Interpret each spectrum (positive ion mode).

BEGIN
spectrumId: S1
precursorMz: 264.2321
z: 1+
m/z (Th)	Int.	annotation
149.1326	49	C11H17+
205.1951	1000	C15H25+ loss of C2H5NO
END
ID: Composition C17H30NO+; not identified further. tR 92.5 min. Energy setting: 35.

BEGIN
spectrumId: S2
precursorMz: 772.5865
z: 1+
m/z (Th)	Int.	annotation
231.8677	396
233.1297	274	C11H22O3P+
275.8618	366
276.2589	446
288.1057	269
293.9708	280
300.3739	258
330.8560	298
382.0700	359
431.0333	540
434.7890	296
434.9192	351
442.0148	959
545.8927	365
561.6420	435
561.7292	289
594.8902	281
609.4504	557	C32H66O8P+
624.3562	283
624.4750	272	C36H67NO5P+
630.4199	345
631.1945	357
631.5660	1000	C41H75O4+
650.3092	269
665.5262	332	C40H74O5P+
722.7333	333
722.8134	325
755.9237	313
END
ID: Level 3: PE 38:2 | C43H82NO8P | [M+H]+. tR 92.8 min. Energy setting: 35.

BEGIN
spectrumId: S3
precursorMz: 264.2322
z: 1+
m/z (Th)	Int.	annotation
205.1951	1000	C15H25+ loss of C2H5NO
END
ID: Composition C17H30NO+; not identified further. tR 94.8 min. Energy setting: 35.

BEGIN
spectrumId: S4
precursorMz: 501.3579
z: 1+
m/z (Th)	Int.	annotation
149.1326	76	C11H17+
159.1169	110	C12H15+
173.1328	44	C13H17+
177.1276	69	C12H17O+
195.1380	207	C12H19O2+
215.1797	72	C16H23+
269.1747	75	C15H25O4+
289.2166	83	C19H29O2+
297.2218	51	C21H29O+
309.2224	40	C22H29O+
311.2369	92	C22H31O+
327.2312	50	C22H31O2+
389.2705	67	C24H37O4+
391.2999	467	C28H39O+
392.3008	63
403.2859	104	C25H39O4+ loss of C6H10O
409.3102	1000	C28H41O2+ loss of C3H8O3
410.3139	130
427.3211	234	C28H43O3+ loss of C3H6O2
465.3362	41	C31H45O3+ loss of 2 H2O
483.3478	203	C31H47O4+ loss of H2O
END
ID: Composition C31H49O5+; not identified further. tR 95.3 min. Energy setting: 35.

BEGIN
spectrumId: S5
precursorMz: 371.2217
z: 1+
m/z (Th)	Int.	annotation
104.9087	40
151.0754	174	C9H11O2+
165.0912	717	C10H13O2+
166.8060	71
191.1066	130	C12H15O2+
200.9191	51
205.1223	361	C13H17O2+
212.8602	56
221.1297	47
221.1536	265	C14H21O2+
229.1220	189	C15H17O2+
231.1385	136	C15H19O2+
243.1385	54	C16H19O2+
245.1058	54
245.1190	126
247.1326	266	C15H19O3+
253.1141	47
253.1589	400	C18H21O+
259.1690	108	C17H23O2+
259.1927	42
271.1329	50	C17H19O3+
271.1691	1000	C18H23O2+
273.1035	52
273.1484	246	C17H21O3+ loss of C6H10O
273.1885	46
297.1488	197	C19H21O3+ loss of C4H10O
331.9335	44
353.2113	765	C23H29O3+ loss of H2O
END
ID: Composition C23H31O4+; not identified further. tR 95.9 min. Energy setting: 35.

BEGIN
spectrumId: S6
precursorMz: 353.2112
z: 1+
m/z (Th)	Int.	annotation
147.0805	44	C10H11O+
149.0962	95	C10H13O+
151.0755	70	C9H11O2+
161.0962	50	C11H13O+
163.1119	87	C11H15O+
191.1068	372	C12H15O2+
203.1068	61	C13H15O2+
203.1431	659	C14H19O+
215.1066	100	C14H15O2+
215.1431	102	C15H19O+
217.1227	100	C14H17O2+
225.1640	106	C17H21+
245.1174	52	C15H17O3+
253.1230	55	C17H17O2+
253.1589	417	C18H21O+
255.1380	1000	C17H19O2+ loss of C6H10O
257.1538	130	C17H21O2+ loss of C6H8O
259.1331	45	C16H19O3+ loss of C7H10
269.1537	537	C18H21O2+ loss of C5H8O
271.1693	387	C18H23O2+ loss of C5H6O
273.1489	87	C17H21O3+ loss of C6H8
279.1379	111	C19H19O2+ loss of C4H10O
285.1486	194	C18H21O3+ loss of C5H8
293.1543	64	C20H21O2+ loss of C3H8O
295.1690	67	C20H23O2+ loss of C3H6O
297.1487	251	C19H21O3+ loss of C4H8
325.2164	49	C22H29O2+ loss of CO
335.2009	404	C23H27O2+ loss of H2O
END
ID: Composition C23H29O3+; not identified further. tR 96.2 min. Energy setting: 35.

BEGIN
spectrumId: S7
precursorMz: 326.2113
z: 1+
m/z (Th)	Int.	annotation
88.1042	56
182.0964	79	C13H12N+
184.0758	67	C12H10NO+
186.2222	63
198.0915	1000	C13H12NO+
226.1227	206	C15H16NO+
227.0942	230	C14H13NO2+•
228.1020	85	C14H14NO2+ loss of C7H14
240.1389	79	C16H18NO+ loss of C5H10O
240.1749	112	C17H22N+ loss of C4H6O2
241.1097	83
247.2427	81
255.1959	51
266.1908	213	C19H24N+ loss of C2H4O2
268.1424	57
268.1707	89	C18H22NO+ loss of C3H6O
269.1480	336
275.8103	57
283.1930	500	C19H25NO+•
284.2012	616	C19H26NO+ loss of C2H2O
298.2162	93	C20H28NO+ loss of CO
307.2459	74
307.2631	44
308.2013	297	C21H26NO+ loss of H2O
END
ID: Ion C21H28NO2+, likely [M+H]+ of C21H27NO2; structure open. tR 97.1 min. Energy setting: 35.

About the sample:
Listed for the study as a whole: Petroselinum crispum, blank sample
Mass spectrometer: LTQ-FT (Thermo Fisher Scientific)
Sample: organism: Petroselinum crispum; tissue: shoot; treatment: greenhouse grown, 34S labeled; cultivar: Paramount
Data set: LC-MS analysis of parsley
